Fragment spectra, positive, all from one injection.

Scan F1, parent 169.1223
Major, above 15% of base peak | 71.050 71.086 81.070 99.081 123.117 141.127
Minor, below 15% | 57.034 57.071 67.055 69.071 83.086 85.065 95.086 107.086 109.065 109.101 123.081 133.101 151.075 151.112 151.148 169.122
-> The ion is C10H17O2+. Elutes at 8.9 min.

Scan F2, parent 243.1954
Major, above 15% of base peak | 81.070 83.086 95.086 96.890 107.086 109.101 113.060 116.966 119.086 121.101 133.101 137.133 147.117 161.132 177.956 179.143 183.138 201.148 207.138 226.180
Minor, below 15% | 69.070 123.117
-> Main product ions: 201.148 C11H21O3+, 179.143 C12H19O+, 137.133 C10H17+, 95.086 C7H11+. C14H27O3+; most likely C14H26O3 as [M+H]+. No structure assigned. Elutes at 8.9 min.

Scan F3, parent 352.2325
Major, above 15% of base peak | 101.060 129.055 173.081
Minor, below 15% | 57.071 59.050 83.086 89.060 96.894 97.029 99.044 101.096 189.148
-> Fragment formulas: 173.081 C8H13O4+, 129.055 C6H9O3+, 101.096 C6H13O+, 101.060 C5H9O2+, 99.044 C5H7O2+, 97.029 C5H5O2+. C16H34NO7+; most likely C16H30O7 as [M+NH4]+. No structure assigned. Elutes at 9.0 min.
Possible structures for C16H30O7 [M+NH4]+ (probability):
  CCCCOCCOCCOCCOC(=O)CCCC(=O)OC (in silico) 0.18
  not listed 0.82

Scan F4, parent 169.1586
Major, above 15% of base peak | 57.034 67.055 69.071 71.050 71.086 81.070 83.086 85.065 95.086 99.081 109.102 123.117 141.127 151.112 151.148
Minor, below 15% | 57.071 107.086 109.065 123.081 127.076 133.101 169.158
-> Fragments: 141.127 C9H17O+, 123.117 C9H15+, 109.102 C8H13+, 95.086 C7H11+, 81.070 C6H9+, 71.050 C4H7O+. The ion is C11H21O+. Elutes at 9.1 min.

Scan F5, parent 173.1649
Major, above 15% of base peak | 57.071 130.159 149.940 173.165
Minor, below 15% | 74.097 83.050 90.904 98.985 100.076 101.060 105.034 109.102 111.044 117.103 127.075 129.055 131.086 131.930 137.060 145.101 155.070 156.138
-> Peaks explained: 156.138 C9H18NO+, 130.159 C8H20N+, 117.103 C5H13N2O+, 57.071 C4H9+. C9H21N2O+; most likely C9H20N2O as [M+H]+. No structure assigned. Elutes at 9.2 min.
Possible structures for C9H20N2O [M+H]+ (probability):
  1,1-dibutylurea, CCCCN(CCCC)C(N)=O 0.26
  not listed 0.74

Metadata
Organism listed for the study: Bathymodiolus antarcticus|1684310
MS platform: Q Exactive
Preparation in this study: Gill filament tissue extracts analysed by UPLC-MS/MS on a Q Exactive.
Material: gill filament
Data set: MetaboLights MTBLS746 - GNPS Spatial metabolomics of in situ, host-microbe interactions (UPLC-MS/MS assay)
